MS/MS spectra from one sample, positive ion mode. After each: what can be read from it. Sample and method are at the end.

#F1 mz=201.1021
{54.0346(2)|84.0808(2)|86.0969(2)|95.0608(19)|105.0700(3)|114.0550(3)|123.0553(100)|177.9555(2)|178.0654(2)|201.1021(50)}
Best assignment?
Ion C12H13N2O+, likely [M+H]+ of C12H12N2O; structure open. Confidence 0.97. RT 178 s.
Fragment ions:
  m/z 95.0608 C5H7N2+ loss of C7H6O
  m/z 123.0553 C6H7N2O+ loss of C6H6
  m/z 201.1021 precursor
Structure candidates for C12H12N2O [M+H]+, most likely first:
  3-benzyl-5-methyl-1H-pyrazin-2-one, Cc1c[nH]c(=O)c(Cc2ccccc2)n1 (0.19)
  Cc1cnc(Cc2ccccc2)c(=O)[nH]1 (in silico) (0.04)
  not listed (0.77)

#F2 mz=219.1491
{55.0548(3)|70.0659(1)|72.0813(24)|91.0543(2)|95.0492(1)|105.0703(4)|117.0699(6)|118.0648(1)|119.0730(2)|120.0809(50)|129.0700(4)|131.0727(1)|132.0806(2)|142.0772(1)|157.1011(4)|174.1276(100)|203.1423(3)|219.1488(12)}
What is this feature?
The ion is C13H19N2O+. Likely class: Carboxylic acids and derivatives. Confidence 1.00. RT 178 s.
Fragment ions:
  m/z 72.0813 C4H10N+ loss of C9H9NO
  m/z 117.0699 C9H9+ loss of C4H10N2O
  m/z 120.0809 C8H10N+ loss of C5H9NO
  m/z 129.0700 C10H9+ loss of C3H10N2O
  m/z 157.1011 C12H13+ loss of CH6N2O
  m/z 174.1276 C12H16N+ loss of CH3NO
  m/z 219.1488 precursor

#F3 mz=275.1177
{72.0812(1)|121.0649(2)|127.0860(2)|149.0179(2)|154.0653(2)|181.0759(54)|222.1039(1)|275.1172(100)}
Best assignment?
Ion C18H15N2O+, likely [M+H]+ of C18H14N2O; structure open. Confidence 0.89. RT 178 s.
Fragment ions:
  m/z 181.0759 C12H9N2+ loss of C6H6O
  m/z 275.1172 precursor
Structure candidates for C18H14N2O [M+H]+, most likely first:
  Marinoquinoline D, Oc1ccc(Cc2nc3ccccc3c3cc[nH]c23)cc1 (0.22)
  not listed (0.78)

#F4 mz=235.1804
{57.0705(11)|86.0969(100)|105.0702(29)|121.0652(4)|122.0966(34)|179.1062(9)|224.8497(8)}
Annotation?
Ion C14H23N2O+, likely [M+H]+ of C14H22N2O; structure open. Likely class: Carboxylic acids and derivatives. Confidence 0.99. RT 179 s.
Fragment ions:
  m/z 57.0705 C4H9+ loss of C10H14N2O
  m/z 86.0969 C5H12N+ loss of C9H11NO
  m/z 105.0702 C8H9+ loss of C6H14N2O
  m/z 122.0966 C8H12N+ loss of C6H11NO

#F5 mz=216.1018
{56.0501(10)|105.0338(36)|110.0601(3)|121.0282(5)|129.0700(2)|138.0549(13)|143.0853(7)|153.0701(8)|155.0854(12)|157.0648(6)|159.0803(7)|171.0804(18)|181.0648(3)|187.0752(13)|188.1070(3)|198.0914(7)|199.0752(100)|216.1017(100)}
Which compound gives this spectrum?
Ion C13H14NO2+, likely [M+H]+ of C13H13NO2; structure open. Confidence 0.81. RT 179 s.
Fragment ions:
  m/z 56.0501 C3H6N+ loss of C10H8O2
  m/z 105.0338 C7H5O+ loss of C6H9NO
  m/z 121.0282 C7H5O2+ loss of C6H9N
  m/z 138.0549 C7H8NO2+ loss of C6H6
  m/z 143.0853 C11H11+ loss of C2H3NO2
  m/z 153.0701 C12H9+ loss of CH5NO2
  m/z 155.0854 C12H11+ loss of CH3NO2
  m/z 157.0648 C11H9O+ loss of C2H5NO
  m/z 159.0803 C11H11O+ loss of C2H3NO
  m/z 171.0804 C12H11O+ loss of CH3NO
  m/z 187.0752 C12H11O2+ loss of CH3N
  m/z 198.0914 C13H12NO+ loss of H2O
  m/z 199.0752 C13H11O2+ loss of NH3
  m/z 216.1017 precursor

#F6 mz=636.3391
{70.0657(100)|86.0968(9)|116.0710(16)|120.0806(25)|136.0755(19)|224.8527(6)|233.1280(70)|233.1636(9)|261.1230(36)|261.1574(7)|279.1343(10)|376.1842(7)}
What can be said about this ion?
Ion C34H46N5O7+, likely [M+H]+ of C34H45N5O7; structure open. Confidence 1.00. RT 180 s.
Fragment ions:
  m/z 70.0657 C4H8N+
  m/z 86.0968 C5H12N+
  m/z 116.0710 C5H10NO2+
  m/z 120.0806 C8H10N+
  m/z 136.0755 C8H10NO+
  m/z 233.1280 C13H17N2O2+
  m/z 261.1230 C14H17N2O3+
  m/z 279.1343 C14H19N2O4+
Structure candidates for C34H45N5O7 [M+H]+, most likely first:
  CCC(C)C(NC(=O)C(N)Cc1ccccc1)C(=O)N1CCCC1C(=O)NC(Cc1ccc(O)cc1)C(=O)N1CCCC1C(=O)O (in silico) (0.07)
  CC(C)CC(NC(=O)C(N)Cc1ccccc1)C(=O)N1CCCC1C(=O)NC(Cc1ccc(O)cc1)C(=O)N1CCCC1C(=O)O (in silico) (0.03)
  not listed (0.90)

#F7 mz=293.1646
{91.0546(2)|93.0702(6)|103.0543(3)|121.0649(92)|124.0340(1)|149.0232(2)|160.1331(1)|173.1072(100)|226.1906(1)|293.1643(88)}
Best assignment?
The ion is C19H21N2O+. Confidence 1.00. RT 182 s.
Fragment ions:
  m/z 93.0702 C7H9+
  m/z 121.0649 C8H9O+ loss of C11H12N2
  m/z 173.1072 C11H13N2+ loss of C8H8O
  m/z 293.1643 precursor

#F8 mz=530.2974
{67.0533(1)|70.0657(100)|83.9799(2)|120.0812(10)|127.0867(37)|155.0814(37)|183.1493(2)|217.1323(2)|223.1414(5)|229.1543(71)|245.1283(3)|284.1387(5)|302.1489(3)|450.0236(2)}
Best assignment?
The ion is C27H40N5O6+. Likely class: Polypeptides. Confidence 1.00. RT 184 s.
Fragment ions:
  m/z 70.0657 C4H8N+
  m/z 120.0812 C8H10N+
  m/z 127.0867 C6H11N2O+
  m/z 155.0814 C7H11N2O2+
  m/z 229.1543 C11H21N2O3+
  m/z 284.1387 C16H18N3O2+

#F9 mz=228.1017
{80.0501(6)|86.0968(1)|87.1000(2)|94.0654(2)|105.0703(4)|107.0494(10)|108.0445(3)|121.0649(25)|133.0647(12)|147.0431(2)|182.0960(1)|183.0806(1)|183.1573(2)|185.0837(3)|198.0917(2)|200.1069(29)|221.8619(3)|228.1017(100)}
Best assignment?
The ion is C14H14NO2+. Confidence 0.99. RT 184 s.
Fragment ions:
  m/z 80.0501 C5H6N+ loss of C9H8O2
  m/z 94.0654 C6H8N+ loss of C8H6O2
  m/z 105.0703 C8H9+ loss of C6H5NO2
  m/z 107.0494 C7H7O+ loss of C7H7NO
  m/z 108.0445 C6H6NO+ loss of C8H8O
  m/z 121.0649 C8H9O+ loss of C6H5NO
  m/z 133.0647 C9H9O+ loss of C5H5NO
  m/z 147.0431 C9H7O2+ loss of C5H7N
  m/z 182.0960 C13H12N+ loss of CH2O2
  m/z 183.0806 C13H11O+ loss of CH3NO
  m/z 198.0917 C13H12NO+ loss of CH2O
  m/z 200.1069 C13H14NO+ loss of CO
  m/z 228.1017 precursor

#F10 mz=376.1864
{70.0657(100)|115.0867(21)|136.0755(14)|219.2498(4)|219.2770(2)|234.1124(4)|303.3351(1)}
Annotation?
Ion C19H26N3O5+, likely [M+H]+ of C19H25N3O5; structure open. Likely class: Carboxylic acids and derivatives. Confidence 0.97. RT 185 s.
Fragment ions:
  m/z 70.0657 C4H8N+
  m/z 115.0867 C5H11N2O+
  m/z 136.0755 C8H10NO+
Structure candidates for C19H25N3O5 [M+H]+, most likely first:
  CC(C)C(=O)C(=O)NC(Cc1ccc(O)cc1)C(=O)N1CCCC1C(N)=O (in silico) (0.14)
  not listed (0.86)

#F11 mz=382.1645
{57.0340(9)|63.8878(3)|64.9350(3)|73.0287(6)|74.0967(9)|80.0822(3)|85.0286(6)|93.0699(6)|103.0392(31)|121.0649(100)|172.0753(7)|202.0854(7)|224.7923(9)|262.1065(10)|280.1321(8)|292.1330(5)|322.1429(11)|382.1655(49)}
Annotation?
The ion is C22H24NO5+. Confidence 0.99. RT 185 s.
Fragment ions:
  m/z 57.0340 C3H5O+
  m/z 73.0287 C3H5O2+
  m/z 74.0967 C4H12N+
  m/z 85.0286 C4H5O2+
  m/z 93.0699 C7H9+
  m/z 103.0392 C4H7O3+
  m/z 121.0649 C8H9O+
  m/z 172.0753 C11H10NO+
  m/z 202.0854 C12H12NO2+ loss of C10H12O3
  m/z 262.1065 C14H16NO4+ loss of C8H8O
  m/z 292.1330 C19H18NO2+ loss of C3H6O3
  m/z 322.1429 C20H20NO3+ loss of C2H4O2
  m/z 382.1655 precursor

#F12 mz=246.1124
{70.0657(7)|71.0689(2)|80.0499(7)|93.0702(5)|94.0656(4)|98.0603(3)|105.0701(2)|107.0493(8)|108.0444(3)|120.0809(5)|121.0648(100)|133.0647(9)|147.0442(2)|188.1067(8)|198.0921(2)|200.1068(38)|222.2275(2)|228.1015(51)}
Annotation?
The ion is C14H16NO3+. Confidence 1.00. RT 185 s.
Fragment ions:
  m/z 70.0657 C4H8N+ loss of C10H8O3
  m/z 80.0499 C5H6N+ loss of C9H10O3
  m/z 93.0702 C7H9+ loss of C7H7NO3
  m/z 107.0493 C7H7O+ loss of C7H9NO2
  m/z 120.0809 C8H10N+ loss of C6H6O3
  m/z 121.0648 C8H9O+ loss of C6H7NO2
  m/z 133.0647 C9H9O+ loss of C5H7NO2
  m/z 188.1067 C12H14NO+ loss of C2H2O2
  m/z 200.1068 C13H14NO+ loss of CH2O2
  m/z 228.1015 C14H14NO2+ loss of H2O

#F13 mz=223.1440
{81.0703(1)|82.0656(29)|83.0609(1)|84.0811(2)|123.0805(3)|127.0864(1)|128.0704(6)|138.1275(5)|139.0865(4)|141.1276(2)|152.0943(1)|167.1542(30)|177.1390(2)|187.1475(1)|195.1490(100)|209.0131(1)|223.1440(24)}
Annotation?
The ion is C12H19N2O2+. Likely class: Carboxylic acids and derivatives. Confidence 1.00. RT 185 s.
Fragment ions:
  m/z 82.0656 C5H8N+ loss of C7H11NO2
  m/z 128.0704 C6H10NO2+ loss of C6H9N
  m/z 138.1275 C9H16N+ loss of C3H3NO2
  m/z 139.0865 C7H11N2O+ loss of C5H8O
  m/z 167.1542 C10H19N2+ loss of C2O2
  m/z 195.1490 C11H19N2O+ loss of CO
  m/z 223.1440 precursor

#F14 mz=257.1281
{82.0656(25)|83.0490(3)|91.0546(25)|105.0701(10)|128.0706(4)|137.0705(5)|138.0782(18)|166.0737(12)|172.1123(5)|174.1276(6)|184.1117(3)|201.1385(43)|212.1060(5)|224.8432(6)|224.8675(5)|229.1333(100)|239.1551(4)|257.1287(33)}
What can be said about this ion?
The ion is C15H17N2O2+. Likely class: Carboxylic acids and derivatives. Confidence 0.99. RT 186 s.
Fragment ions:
  m/z 82.0656 C5H8N+ loss of C10H9NO2
  m/z 91.0546 C7H7+ loss of C8H10N2O2
  m/z 105.0701 C8H9+ loss of C7H8N2O2
  m/z 137.0705 C7H9N2O+ loss of C8H8O
  m/z 138.0782 C7H10N2O+•
  m/z 166.0737 C8H10N2O2+•
  m/z 172.1123 C12H14N+ loss of C3H3NO2
  m/z 174.1276 C12H16N+ loss of C3HNO2
  m/z 201.1385 C13H17N2+ loss of C2O2
  m/z 229.1333 C14H17N2O+ loss of CO
  m/z 257.1287 precursor

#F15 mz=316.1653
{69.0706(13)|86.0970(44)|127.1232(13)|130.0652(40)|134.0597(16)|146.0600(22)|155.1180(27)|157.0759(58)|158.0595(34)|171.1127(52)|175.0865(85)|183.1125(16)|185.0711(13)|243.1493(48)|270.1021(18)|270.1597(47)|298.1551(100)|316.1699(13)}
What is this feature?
[M+H]+ of C17H21N3O3; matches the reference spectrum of CC(C)CC1NC(=O)C2CC3(O)c4ccccc4NC3N2C1=O. Stereochemistry is not determined. Compound class: Organoheterocyclic compounds > Indoles and derivatives. RT 187 s.
Fragment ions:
  m/z 86.0970 C5H12N+
  m/z 127.1232 C7H15N2+ loss of C10H7NO3
  m/z 130.0652 C9H8N+ loss of C8H14N2O3
  m/z 134.0597 C8H8NO+ loss of C9H14N2O2
  m/z 146.0600 C9H8NO+ loss of C8H14N2O2
  m/z 155.1180 C8H15N2O+ loss of C9H7NO2
  m/z 157.0759 C10H9N2+ loss of C7H13NO3
  m/z 158.0595 C10H8NO+ loss of C7H14N2O2
  m/z 171.1127 C8H15N2O2+ loss of C9H7NO
  m/z 175.0865 C10H11N2O+ loss of C7H11NO2
  m/z 183.1125 C9H15N2O2+ loss of C8H7NO
  m/z 185.0711 C11H9N2O+ loss of C6H13NO2
  m/z 243.1493 C15H19N2O+ loss of C2H3NO2
  m/z 270.1597 C16H20N3O+ loss of CH2O2
  m/z 298.1551 C17H20N3O2+ loss of H2O

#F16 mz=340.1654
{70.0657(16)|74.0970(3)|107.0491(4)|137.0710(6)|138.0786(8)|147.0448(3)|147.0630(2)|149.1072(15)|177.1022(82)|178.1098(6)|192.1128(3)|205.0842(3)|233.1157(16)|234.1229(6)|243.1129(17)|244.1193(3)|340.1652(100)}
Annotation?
The ion is C19H22N3O3+. Likely class: Carboxylic acids and derivatives. Confidence 0.96. RT 187 s.
Fragment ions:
  m/z 70.0657 C4H8N+
  m/z 107.0491 C7H7O+
  m/z 137.0710 C7H9N2O+
  m/z 138.0786 C7H10N2O+•
  m/z 149.1072 C9H13N2+ loss of C10H9NO3
  m/z 177.1022 C10H13N2O+ loss of C9H9NO2
  m/z 233.1157 C12H15N3O2+•
  m/z 234.1229 C12H16N3O2+ loss of C7H6O
  m/z 243.1129 C14H15N2O2+ loss of C5H7NO
  m/z 340.1652 precursor

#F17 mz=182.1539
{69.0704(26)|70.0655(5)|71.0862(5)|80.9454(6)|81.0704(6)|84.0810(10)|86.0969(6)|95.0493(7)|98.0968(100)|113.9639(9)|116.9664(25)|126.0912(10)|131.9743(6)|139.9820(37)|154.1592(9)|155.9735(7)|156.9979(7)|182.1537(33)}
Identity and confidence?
The ion is C11H20NO+. Possibly formed in the source. Confidence 0.98. RT 188 s.
Fragment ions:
  m/z 69.0704 C5H9+ loss of C6H11NO
  m/z 70.0655 C4H8N+ loss of C7H12O
  m/z 71.0862 C5H11+ loss of C6H9NO
  m/z 81.0704 C6H9+ loss of C5H11NO
  m/z 84.0810 C5H10N+ loss of C6H10O
  m/z 86.0969 C5H12N+ loss of C6H8O
  m/z 95.0493 C6H7O+ loss of C5H13N
  m/z 98.0968 C6H12N+ loss of C5H8O
  m/z 126.0912 C7H12NO+ loss of C4H8
  m/z 154.1592 C10H20N+ loss of CO
  m/z 182.1537 precursor

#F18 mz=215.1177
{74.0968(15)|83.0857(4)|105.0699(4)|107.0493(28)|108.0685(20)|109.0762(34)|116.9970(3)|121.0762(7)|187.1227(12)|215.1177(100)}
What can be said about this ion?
Ion C13H15N2O+, likely [M+H]+ of C13H14N2O; structure open. Confidence 0.93. RT 191 s.
Fragment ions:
  m/z 83.0857 C6H11+ loss of C7H4N2O
  m/z 105.0699 C8H9+ loss of C5H6N2O
  m/z 107.0493 C7H7O+ loss of C6H8N2
  m/z 108.0685 C6H8N2+•
  m/z 109.0762 C6H9N2+ loss of C7H6O
  m/z 121.0762 C7H9N2+ loss of C6H6O
  m/z 187.1227 C12H15N2+ loss of CO
  m/z 215.1177 precursor
Structure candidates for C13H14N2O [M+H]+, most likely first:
  2-[(4-aminoanilino)methyl]phenol, Nc1ccc(NCc2ccccc2O)cc1 (0.21)
  4-[(4-aminoanilino)methyl]phenol, Nc1ccc(NCc2ccc(O)cc2)cc1 (0.04)
  not listed (0.75)

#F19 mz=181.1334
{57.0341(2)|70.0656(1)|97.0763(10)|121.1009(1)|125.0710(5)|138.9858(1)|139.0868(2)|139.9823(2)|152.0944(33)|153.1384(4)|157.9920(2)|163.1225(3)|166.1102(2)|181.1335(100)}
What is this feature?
The ion is C10H17N2O+. Confidence 1.00. RT 193 s.
Fragment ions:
  m/z 57.0341 C3H5O+ loss of C7H12N2
  m/z 97.0763 C5H9N2+ loss of C5H8O
  m/z 121.1009 C9H13+ loss of CH4N2O
  m/z 125.0710 C6H9N2O+ loss of C4H8
  m/z 139.0868 C7H11N2O+ loss of C3H6
  m/z 152.0944 C8H12N2O+•
  m/z 153.1384 C9H17N2+ loss of CO
  m/z 163.1225 C10H15N2+ loss of H2O
  m/z 181.1335 precursor

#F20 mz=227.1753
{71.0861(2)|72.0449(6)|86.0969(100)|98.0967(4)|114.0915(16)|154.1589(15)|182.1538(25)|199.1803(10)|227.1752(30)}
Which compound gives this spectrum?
The ion is C12H23N2O2+. Likely class: Carboxylic acids and derivatives. Confidence 1.00. RT 194 s.
Fragment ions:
  m/z 72.0449 C3H6NO+ loss of C9H17NO
  m/z 86.0969 C5H12N+ loss of C7H11NO2
  m/z 114.0915 C6H12NO+ loss of C6H11NO
  m/z 154.1589 C10H20N+ loss of C2H3NO2
  m/z 182.1538 C11H20NO+ loss of CH3NO
  m/z 199.1803 C11H23N2O+ loss of CO
  m/z 227.1752 precursor

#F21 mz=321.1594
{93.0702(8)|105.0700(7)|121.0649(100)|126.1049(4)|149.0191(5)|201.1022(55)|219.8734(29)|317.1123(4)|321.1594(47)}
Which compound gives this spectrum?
The ion is C20H21N2O2+. Confidence 1.00. RT 194 s.
Fragment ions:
  m/z 93.0702 C7H9+
  m/z 105.0700 C8H9+
  m/z 121.0649 C8H9O+
  m/z 201.1022 C12H13N2O+ loss of C8H8O
  m/z 321.1594 precursor

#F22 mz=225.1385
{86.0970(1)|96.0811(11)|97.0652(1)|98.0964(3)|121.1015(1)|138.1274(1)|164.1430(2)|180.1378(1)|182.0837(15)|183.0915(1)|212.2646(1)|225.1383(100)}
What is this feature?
Ion C15H17N2+, likely [M+H]+ of C15H16N2; structure open. Confidence 0.99. RT 195 s.
Fragment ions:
  m/z 86.0970 C5H12N+ loss of C10H5N
  m/z 96.0811 C6H10N+ loss of C9H7N
  m/z 98.0964 C6H12N+ loss of C9H5N
  m/z 121.1015 C9H13+ loss of C6H4N2
  m/z 182.0837 C12H10N2+•
  m/z 183.0915 C12H11N2+ loss of C3H6
  m/z 225.1383 precursor
Structure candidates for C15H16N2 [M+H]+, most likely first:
  1-(2-methylpropyl)-9H-pyrido[3,4-b]indole, CC(C)Cc1nccc2c1[nH]c1ccccc12 (0.34)
  1-butyl-9H-pyrido[3,4-b]indole, CCCCc1nccc2c1[nH]c1ccccc12 (0.23)
  Marinoquinoline B, CC(C)Cc1nc2ccccc2c2cc[nH]c12 (0.13)
  not listed (0.30)

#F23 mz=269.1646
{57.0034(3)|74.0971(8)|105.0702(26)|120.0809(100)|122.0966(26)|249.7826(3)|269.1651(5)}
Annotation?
Ion C17H21N2O+, likely [M+H]+ of C17H20N2O; structure open. Confidence 0.99. RT 196 s.
Fragment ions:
  m/z 74.0971 C4H12N+ loss of C13H9NO
  m/z 105.0702 C8H9+ loss of C9H12N2O
  m/z 120.0809 C8H10N+ loss of C9H11NO
  m/z 122.0966 C8H12N+ loss of C9H9NO
  m/z 269.1651 precursor
Structure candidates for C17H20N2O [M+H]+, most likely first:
  2-amino-3-phenyl-N-(2-phenylethyl)propanamide, NC(Cc1ccccc1)C(=O)NCCc1ccccc1 (in silico) (0.14)
  not listed (0.86)

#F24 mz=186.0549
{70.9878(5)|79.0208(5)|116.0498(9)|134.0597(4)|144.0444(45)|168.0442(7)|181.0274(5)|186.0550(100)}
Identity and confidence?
The ion is C11H8NO2+. Confidence 1.00. RT 196 s.
Fragment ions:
  m/z 116.0498 C8H6N+ loss of C3H2O2
  m/z 144.0444 C9H6NO+ loss of C2H2O
  m/z 168.0442 C11H6NO+ loss of H2O
  m/z 186.0550 precursor

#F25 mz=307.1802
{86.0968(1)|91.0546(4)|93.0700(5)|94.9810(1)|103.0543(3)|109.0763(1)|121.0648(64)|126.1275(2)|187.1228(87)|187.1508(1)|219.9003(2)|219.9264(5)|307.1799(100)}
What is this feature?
The ion is C20H23N2O+. Confidence 0.99. RT 197 s.
Fragment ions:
  m/z 91.0546 C7H7+
  m/z 93.0700 C7H9+
  m/z 121.0648 C8H9O+ loss of C12H14N2
  m/z 187.1228 C12H15N2+ loss of C8H8O
  m/z 307.1799 precursor

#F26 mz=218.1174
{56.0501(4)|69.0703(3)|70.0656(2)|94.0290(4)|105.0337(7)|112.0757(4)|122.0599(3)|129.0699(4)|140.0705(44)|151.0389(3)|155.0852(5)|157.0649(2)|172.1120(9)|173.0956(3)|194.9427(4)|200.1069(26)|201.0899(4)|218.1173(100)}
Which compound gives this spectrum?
Ion C13H16NO2+, likely [M+H]+ of C13H15NO2; structure open. Confidence 0.99. RT 197 s.
Fragment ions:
  m/z 56.0501 C3H6N+ loss of C10H10O2
  m/z 69.0703 C5H9+ loss of C8H7NO2
  m/z 70.0656 C4H8N+ loss of C9H8O2
  m/z 94.0290 C5H4NO+ loss of C8H12O
  m/z 105.0337 C7H5O+ loss of C6H11NO
  m/z 112.0757 C6H10NO+ loss of C7H6O
  m/z 122.0599 C7H8NO+ loss of C6H8O
  m/z 129.0699 C10H9+ loss of C3H7NO2
  m/z 140.0705 C7H10NO2+ loss of C6H6
  m/z 155.0852 C12H11+ loss of CH5NO2
  m/z 157.0649 C11H9O+ loss of C2H7NO
  m/z 172.1120 C12H14N+ loss of CH2O2
  m/z 173.0956 C12H13O+ loss of CH3NO
  m/z 200.1069 C13H14NO+ loss of H2O
  m/z 218.1173 precursor
Structure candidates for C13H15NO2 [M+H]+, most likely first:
  3-benzoylazepan-2-one, O=C1NCCCCC1C(=O)c1ccccc1 (0.35)
  3-phenacylpiperidin-2-one, O=C(CC1CCCNC1=O)c1ccccc1 (in silico) (0.04)
  not listed (0.61)

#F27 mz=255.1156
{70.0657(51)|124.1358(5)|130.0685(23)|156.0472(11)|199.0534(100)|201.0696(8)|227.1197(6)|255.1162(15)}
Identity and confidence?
The ion is C12H19N2O2S+. Likely class: Carboxylic acids and derivatives. Confidence 0.99. RT 199 s.
Fragment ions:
  m/z 70.0657 C4H8N+ loss of C8H11NO2S
  m/z 130.0685 C6H12NS+ loss of C6H7NO2
  m/z 156.0472 C7H10NOS+ loss of C5H9NO
  m/z 199.0534 C8H11N2O2S+ loss of C4H8
  m/z 201.0696 C8H13N2O2S+ loss of C4H6
  m/z 255.1162 precursor

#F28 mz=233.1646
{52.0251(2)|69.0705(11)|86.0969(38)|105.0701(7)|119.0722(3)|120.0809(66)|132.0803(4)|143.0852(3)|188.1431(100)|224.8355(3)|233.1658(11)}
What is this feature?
The ion is C14H21N2O+. Likely class: Carboxylic acids and derivatives. Confidence 0.99. RT 199 s.
Fragment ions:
  m/z 69.0705 C5H9+ loss of C9H12N2O
  m/z 86.0969 C5H12N+ loss of C9H9NO
  m/z 105.0701 C8H9+ loss of C6H12N2O
  m/z 120.0809 C8H10N+ loss of C6H11NO
  m/z 188.1431 C13H18N+ loss of CH3NO
  m/z 233.1658 precursor

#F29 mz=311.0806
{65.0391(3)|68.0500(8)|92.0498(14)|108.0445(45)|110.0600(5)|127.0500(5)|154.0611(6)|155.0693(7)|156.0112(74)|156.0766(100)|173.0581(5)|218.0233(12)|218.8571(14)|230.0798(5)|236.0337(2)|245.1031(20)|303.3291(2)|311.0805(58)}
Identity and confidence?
Neutral formula C12H14N4O4S ([M+H]+); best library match Sulfadimethoxine, SMILES COc1cc(NS(=O)(=O)c2ccc(N)cc2)nc(OC)n1. Could also be Sulfadoxine (COc1ncnc(NS(=O)(=O)c2ccc(N)cc2)c1OC). (Benzenoids > Benzene and substituted derivatives). RT 202 s.
Fragment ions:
  m/z 65.0391 C5H5+
  m/z 68.0500 C4H6N+
  m/z 92.0498 C6H6N+
  m/z 108.0445 C6H6NO+
  m/z 110.0600 C6H8NO+
  m/z 127.0500 C5H7N2O2+ loss of C7H8N2O2S
  m/z 154.0611 C6H8N3O2+ loss of C6H7NO2S
  m/z 156.0112 C6H6NO2S+ loss of C6H9N3O2
  m/z 156.0766 C6H10N3O2+ loss of C6H5NO2S
  m/z 218.0233 C6H8N3O4S+ loss of C6H7N
  m/z 245.1031 C12H13N4O2+ loss of H2O2S
  m/z 311.0805 precursor

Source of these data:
Organism: Escherichia coli
Acquired on: Q Exactive HF
Preparation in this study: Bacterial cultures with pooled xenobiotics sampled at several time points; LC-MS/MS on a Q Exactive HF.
Study design: Bacillus subtilis and Escherichia coli cultures were exposed to a pool of four xenobiotics (sulfamethoxazole, sulfadimethoxine, cyproconazole, asulam) to look for biotransformation products. Samples were taken over a time course, with a control run at each time point.
Sample metadata: method: Q Exactive HF; time: time point 0
Title: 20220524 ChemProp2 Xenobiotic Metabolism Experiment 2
